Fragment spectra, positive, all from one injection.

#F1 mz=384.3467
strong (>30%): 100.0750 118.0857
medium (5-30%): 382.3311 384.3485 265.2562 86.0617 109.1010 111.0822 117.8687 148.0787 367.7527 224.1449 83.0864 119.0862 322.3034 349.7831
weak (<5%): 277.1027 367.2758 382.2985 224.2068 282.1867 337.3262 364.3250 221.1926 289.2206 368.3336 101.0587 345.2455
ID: Ion C23H46NO3+, likely [M+H]+ of C23H45NO3; structure open. Confidence 0.95. Eluted at 449 s.
Assigned peaks: m/z 83.0864 C6H11+; m/z 100.0750 C5H10NO+; m/z 109.1010 C8H13+; m/z 118.0857 C5H12NO2+; m/z 384.3485 precursor

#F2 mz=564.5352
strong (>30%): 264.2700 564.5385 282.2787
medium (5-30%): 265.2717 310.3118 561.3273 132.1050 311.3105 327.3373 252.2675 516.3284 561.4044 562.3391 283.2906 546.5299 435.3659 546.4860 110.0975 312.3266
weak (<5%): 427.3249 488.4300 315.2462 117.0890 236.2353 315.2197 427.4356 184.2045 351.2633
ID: [M+H]+ of Cer 18:1;O2/18:1, C36H69NO3 (rule-based lipid annotation). Eluted at 529 s.
Assigned peaks: m/z 282.2787 C18H36NO+; m/z 312.3266 C20H42NO+; m/z 564.5385 precursor

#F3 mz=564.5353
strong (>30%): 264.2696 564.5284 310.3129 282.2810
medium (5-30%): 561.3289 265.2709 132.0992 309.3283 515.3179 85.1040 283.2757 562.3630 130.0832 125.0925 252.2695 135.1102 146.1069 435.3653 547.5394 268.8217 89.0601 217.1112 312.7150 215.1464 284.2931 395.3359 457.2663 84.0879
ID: Cer 18:1;O2/18:1, C36H69NO3, [M+H]+; ceramide by its class-specific fragments. Eluted at 530 s.
Assigned peaks: m/z 252.2695 C17H34N+; m/z 264.2696 C18H34N+

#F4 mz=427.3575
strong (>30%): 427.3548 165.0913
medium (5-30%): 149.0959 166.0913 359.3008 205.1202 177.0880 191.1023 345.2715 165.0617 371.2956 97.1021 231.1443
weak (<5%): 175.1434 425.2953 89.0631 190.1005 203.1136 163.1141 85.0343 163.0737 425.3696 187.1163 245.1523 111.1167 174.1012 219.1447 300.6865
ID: Ion C29H47O2+, likely [M+H]+ of C29H46O2; structure open. Confidence 0.93. Eluted at 448 s.
Assigned peaks: m/z 97.1021 C7H13+; m/z 111.1167 C8H15+; m/z 149.0959 C10H13O+; m/z 165.0913 C10H13O2+; m/z 371.2956 C25H39O2+ (C4H8 lost); m/z 427.3548 precursor
Structure candidates for C29H46O2 [M+H]+, most likely first: CC(C)=CCCC(C)=CCCC(C)CCCC1(C)CCc2c(C)c(O)c(C)c(C)c2O1, p=0.22; Cc1c(C)c2c(c(C)c1O)CCC(C)(CCCC(C)CC=CC(C)C=CCC(C)C)O2, p=0.11; C=CC(C(C)CCC=C(C)CCCC(C)C)C1(C)CCc2c(C)c(O)c(C)c(C)c2O1, p=0.09; other, p=0.58

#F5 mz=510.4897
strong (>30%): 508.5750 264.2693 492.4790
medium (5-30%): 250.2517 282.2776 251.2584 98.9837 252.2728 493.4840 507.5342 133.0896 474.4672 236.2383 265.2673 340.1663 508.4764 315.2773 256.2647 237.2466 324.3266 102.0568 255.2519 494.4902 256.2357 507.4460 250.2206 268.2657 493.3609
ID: ceramide; Cer 18:1;O2/14:0; C32H63NO3; [M+H]+. Eluted at 556 s.
Assigned peaks: m/z 133.0896 C9H11N+•; m/z 236.2383 C16H30N+; m/z 264.2693 C18H34N+; m/z 324.3266 C21H42NO+ (C11H22O2 lost); m/z 474.4672 C32H60NO+ (2 H2O lost); m/z 492.4790 C32H62NO2+ (H2O lost)

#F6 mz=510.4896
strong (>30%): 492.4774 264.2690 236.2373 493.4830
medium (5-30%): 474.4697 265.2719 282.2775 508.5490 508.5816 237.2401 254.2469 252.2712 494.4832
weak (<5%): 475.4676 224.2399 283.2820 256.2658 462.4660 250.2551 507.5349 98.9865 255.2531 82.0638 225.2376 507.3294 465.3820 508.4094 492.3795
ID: Level 3: Cer 32:1;O2 | C32H63NO3 | [M+H]+. Eluted at 560 s.
Assigned peaks: m/z 236.2373 C16H30N+; m/z 264.2690 C18H34N+; m/z 492.4774 C32H62NO2+ (H2O lost)

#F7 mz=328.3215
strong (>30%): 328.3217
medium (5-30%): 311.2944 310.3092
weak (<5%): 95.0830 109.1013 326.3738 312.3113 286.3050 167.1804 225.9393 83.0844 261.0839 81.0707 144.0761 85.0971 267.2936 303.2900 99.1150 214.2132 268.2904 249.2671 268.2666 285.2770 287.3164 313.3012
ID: The ion is C20H42NO2+. Confidence 1.00. Eluted at 443 s.
Assigned peaks: m/z 81.0707 C6H9+; m/z 109.1013 C8H13+; m/z 167.1804 C12H23+ (C8H19NO2 lost); m/z 311.2944 C20H39O2+ (NH3 lost); m/z 328.3217 precursor

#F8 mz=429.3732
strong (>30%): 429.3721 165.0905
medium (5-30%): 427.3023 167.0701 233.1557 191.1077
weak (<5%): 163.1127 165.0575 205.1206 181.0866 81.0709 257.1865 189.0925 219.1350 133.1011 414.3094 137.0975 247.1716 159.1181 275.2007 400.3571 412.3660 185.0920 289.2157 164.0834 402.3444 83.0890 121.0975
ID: The ion is C29H49O2+. Confidence 0.94. Eluted at 547 s.
Assigned peaks: m/z 81.0709 C6H9+; m/z 133.1011 C10H13+; m/z 163.1127 C11H15O+; m/z 165.0905 C10H13O2+; m/z 191.1077 C12H15O2+; m/z 275.2007 C18H27O2+ (C11H22 lost); m/z 289.2157 C19H29O2+ (C10H20 lost); m/z 429.3721 precursor

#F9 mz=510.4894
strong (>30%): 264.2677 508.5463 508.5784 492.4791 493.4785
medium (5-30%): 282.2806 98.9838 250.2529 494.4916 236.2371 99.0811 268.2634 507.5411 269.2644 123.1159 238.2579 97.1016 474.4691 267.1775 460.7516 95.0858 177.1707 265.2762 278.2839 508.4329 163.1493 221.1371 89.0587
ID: Cer 18:1;O2/14:0, C32H63NO3, [M+H]+; ceramide by its class-specific fragments. Eluted at 555 s.
Assigned peaks: m/z 95.0858 C7H11+; m/z 97.1016 C7H13+; m/z 99.0811 C6H11O+; m/z 123.1159 C9H15+; m/z 236.2371 C16H30N+; m/z 250.2529 C17H32N+; m/z 264.2677 C18H34N+; m/z 268.2634 C17H34NO+; m/z 278.2839 C19H36N+; m/z 492.4791 C32H62NO2+ (H2O lost)

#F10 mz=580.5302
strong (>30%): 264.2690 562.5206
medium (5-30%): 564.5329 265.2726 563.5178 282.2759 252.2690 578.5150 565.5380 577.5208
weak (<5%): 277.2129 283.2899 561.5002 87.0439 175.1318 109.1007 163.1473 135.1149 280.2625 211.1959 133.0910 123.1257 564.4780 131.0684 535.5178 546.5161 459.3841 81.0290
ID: Ion C36H70NO4+, likely [M+H]+ of C36H69NO4; structure open. Confidence 0.95. Eluted at 534 s.
Assigned peaks: m/z 87.0439 C4H7O2+; m/z 109.1007 C8H13+; m/z 163.1473 C12H19+; m/z 252.2690 C17H34N+; m/z 264.2690 C18H34N+; m/z 562.5206 C36H68NO3+ (H2O lost)

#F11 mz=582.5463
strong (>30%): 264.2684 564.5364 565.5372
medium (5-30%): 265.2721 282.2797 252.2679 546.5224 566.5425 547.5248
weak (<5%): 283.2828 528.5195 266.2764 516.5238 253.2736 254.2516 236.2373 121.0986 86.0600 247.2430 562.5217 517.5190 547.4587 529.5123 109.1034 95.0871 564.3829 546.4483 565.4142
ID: Ion C36H72NO4+, likely [M+H]+ of C36H71NO4; structure open. Confidence 1.00. Eluted at 529 s.
Assigned peaks: m/z 252.2679 C17H34N+; m/z 264.2684 C18H34N+; m/z 282.2797 C18H36NO+; m/z 564.5364 C36H70NO3+ (H2O lost)

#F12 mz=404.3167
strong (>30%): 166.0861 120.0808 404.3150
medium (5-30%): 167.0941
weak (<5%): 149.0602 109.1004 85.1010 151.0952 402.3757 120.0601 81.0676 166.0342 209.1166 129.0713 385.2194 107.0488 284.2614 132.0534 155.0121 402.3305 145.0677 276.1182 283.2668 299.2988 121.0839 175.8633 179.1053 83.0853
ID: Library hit: Phe-C16:0; C25H41NO3; [M+H]+; CCCCCCCCCCCCCCCC(=O)NC(Cc1ccccc1)C(=O)O. The isomer FA 16:0 amide of phenylalanine fits about as well. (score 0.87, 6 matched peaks). Eluted at 451 s.
Assigned peaks: m/z 83.0853 C6H11+; m/z 85.1010 C6H13+; m/z 109.1004 C8H13+; m/z 120.0808 C8H10N+; m/z 149.0602 C9H9O2+; m/z 166.0861 C9H12NO2+; m/z 404.3150 precursor

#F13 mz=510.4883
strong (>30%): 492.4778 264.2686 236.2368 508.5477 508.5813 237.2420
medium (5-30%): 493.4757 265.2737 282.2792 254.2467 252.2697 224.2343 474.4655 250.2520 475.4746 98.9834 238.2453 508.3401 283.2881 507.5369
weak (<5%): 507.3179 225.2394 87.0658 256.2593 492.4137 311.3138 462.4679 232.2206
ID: ceramide; Cer 32:1;O2; C32H63NO3; [M+H]+. Eluted at 558 s.
Assigned peaks: m/z 236.2368 C16H30N+; m/z 264.2686 C18H34N+; m/z 282.2792 C18H36NO+; m/z 474.4655 C32H60NO+ (2 H2O lost); m/z 492.4778 C32H62NO2+ (H2O lost)

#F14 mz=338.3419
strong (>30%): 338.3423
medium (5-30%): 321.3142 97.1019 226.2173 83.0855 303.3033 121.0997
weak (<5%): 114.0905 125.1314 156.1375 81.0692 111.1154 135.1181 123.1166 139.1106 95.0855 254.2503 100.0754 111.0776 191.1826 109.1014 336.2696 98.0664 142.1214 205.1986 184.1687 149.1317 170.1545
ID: Ion C22H44NO+, likely [M+H]+ of C22H43NO; structure open. Confidence 0.95. Eluted at 503 s.
Assigned peaks: m/z 81.0692 C6H9+; m/z 83.0855 C6H11+; m/z 95.0855 C7H11+; m/z 97.1019 C7H13+; m/z 100.0754 C5H10NO+; m/z 109.1014 C8H13+; m/z 114.0905 C6H12NO+; m/z 123.1166 C9H15+; m/z 149.1317 C11H17+ (C11H27NO lost); m/z 156.1375 C9H18NO+ (C13H26 lost); m/z 170.1545 C10H20NO+ (C12H24 lost); m/z 184.1687 C11H22NO+ (C11H22 lost); m/z 226.2173 C14H28NO+ (C8H16 lost); m/z 321.3142 C22H41O+ (NH3 lost); m/z 338.3423 precursor

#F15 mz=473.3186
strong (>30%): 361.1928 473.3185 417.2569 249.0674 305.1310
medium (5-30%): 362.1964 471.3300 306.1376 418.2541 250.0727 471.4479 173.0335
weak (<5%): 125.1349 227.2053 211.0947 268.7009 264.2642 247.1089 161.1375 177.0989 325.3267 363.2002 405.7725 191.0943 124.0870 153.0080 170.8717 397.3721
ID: Ion C29H46O3P+, likely [M+H]+ of C29H45O3P; structure open. Confidence 0.92. Eluted at 504 s.
Assigned peaks: m/z 249.0674 C13H14O3P+; m/z 305.1310 C17H22O3P+ (C12H24 lost); m/z 306.1376 C17H23O3P+•; m/z 361.1928 C21H30O3P+ (C8H16 lost); m/z 417.2569 C25H38O3P+ (C4H8 lost); m/z 473.3185 precursor
Structure candidates for C29H45O3P [M+H]+, most likely first: CC(C)(C)c1ccc(OP(C)(=O)Oc2ccc(C(C)(C)C)cc2C(C)(C)C)c(C(C)(C)C)c1, p=0.25; bis(2,4-ditert-butylphenyl) methyl phosphite, COP(Oc1ccc(C(C)(C)C)cc1C(C)(C)C)Oc1ccc(C(C)(C)C)cc1C(C)(C)C, p=0.14; Cc1cc(C(C)(C)C)c(OP(O)Oc2ccc(C(C)(C)C)cc2C(C)(C)C)c(C(C)(C)C)c1, p=0.11; other, p=0.50

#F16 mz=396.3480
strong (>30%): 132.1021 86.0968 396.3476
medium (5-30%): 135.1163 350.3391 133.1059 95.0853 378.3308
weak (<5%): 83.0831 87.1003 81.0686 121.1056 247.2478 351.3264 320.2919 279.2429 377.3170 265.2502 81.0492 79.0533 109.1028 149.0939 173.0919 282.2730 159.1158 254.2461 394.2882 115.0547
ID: Lipid FA 18:1 amide of leucine (C24H45NO3, [M+H]+), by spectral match. The chain is known only by its carbons and double bonds. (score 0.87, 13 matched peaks). Eluted at 460 s.
Assigned peaks: m/z 79.0533 C6H7+; m/z 86.0968 C5H12N+; m/z 95.0853 C7H11+; m/z 132.1021 C6H14NO2+; m/z 135.1163 C10H15+; m/z 396.3476 precursor

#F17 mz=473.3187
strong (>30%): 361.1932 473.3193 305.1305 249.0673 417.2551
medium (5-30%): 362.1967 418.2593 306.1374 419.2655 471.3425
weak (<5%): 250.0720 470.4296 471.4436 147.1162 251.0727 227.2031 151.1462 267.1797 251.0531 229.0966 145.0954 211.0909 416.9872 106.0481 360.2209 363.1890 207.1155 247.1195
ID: Ion C29H46O3P+, likely [M+H]+ of C29H45O3P; structure open. Confidence 0.92. Eluted at 504 s.
Assigned peaks: m/z 249.0673 C13H14O3P+; m/z 305.1305 C17H22O3P+ (C12H24 lost); m/z 361.1932 C21H30O3P+ (C8H16 lost); m/z 417.2551 C25H38O3P+ (C4H8 lost); m/z 473.3193 precursor
Structure candidates for C29H45O3P [M+H]+, most likely first: CC(C)(C)c1ccc(OP(C)(=O)Oc2ccc(C(C)(C)C)cc2C(C)(C)C)c(C(C)(C)C)c1, p=0.25; bis(2,4-ditert-butylphenyl) methyl phosphite, COP(Oc1ccc(C(C)(C)C)cc1C(C)(C)C)Oc1ccc(C(C)(C)C)cc1C(C)(C)C, p=0.14; Cc1cc(C(C)(C)C)c(OP(O)Oc2ccc(C(C)(C)C)cc2C(C)(C)C)c(C(C)(C)C)c1, p=0.11; other, p=0.50

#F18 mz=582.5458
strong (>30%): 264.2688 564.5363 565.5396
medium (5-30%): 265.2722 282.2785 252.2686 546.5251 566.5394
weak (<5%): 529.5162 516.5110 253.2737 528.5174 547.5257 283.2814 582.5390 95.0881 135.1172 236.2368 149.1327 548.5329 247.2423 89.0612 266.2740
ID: Ion C36H72NO4+, likely [M+H]+ of C36H71NO4; structure open. Confidence 1.00. Eluted at 529 s.
Assigned peaks: m/z 252.2686 C17H34N+; m/z 264.2688 C18H34N+; m/z 282.2785 C18H36NO+; m/z 546.5251 C36H68NO2+ (2 H2O lost); m/z 564.5363 C36H70NO3+ (H2O lost); m/z 582.5390 precursor

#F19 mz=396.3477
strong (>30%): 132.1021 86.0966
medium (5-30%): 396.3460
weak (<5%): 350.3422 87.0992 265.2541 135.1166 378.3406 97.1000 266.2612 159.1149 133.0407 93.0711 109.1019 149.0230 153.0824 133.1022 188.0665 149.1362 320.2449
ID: FA 18:1 amide of leucine, C24H45NO3, [M+H]+ (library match). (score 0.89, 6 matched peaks). Eluted at 459 s.
Assigned peaks: m/z 86.0966 C5H12N+; m/z 109.1019 C8H13+; m/z 132.1021 C6H14NO2+; m/z 133.1022 C10H13+; m/z 135.1166 C10H15+; m/z 350.3422 C23H44NO+ (CH2O2 lost); m/z 396.3460 precursor

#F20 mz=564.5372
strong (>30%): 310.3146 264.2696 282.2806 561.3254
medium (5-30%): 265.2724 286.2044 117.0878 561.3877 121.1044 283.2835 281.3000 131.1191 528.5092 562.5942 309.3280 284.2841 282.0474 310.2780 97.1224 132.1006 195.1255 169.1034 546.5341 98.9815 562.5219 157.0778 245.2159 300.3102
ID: [M+H]+ of Cer 18:1;O2/18:1, C36H69NO3 (rule-based lipid annotation). Possibly an in-source product of F18. Eluted at 531 s.
Assigned peaks: m/z 195.1255 C11H17NO2+•; m/z 264.2696 C18H34N+

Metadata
Species: Homo sapiens
Acquired on: maXis
Study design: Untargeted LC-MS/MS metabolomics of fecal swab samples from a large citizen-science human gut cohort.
Material: feces
Extract: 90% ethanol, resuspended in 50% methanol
Study: AmericanGut3K dataset
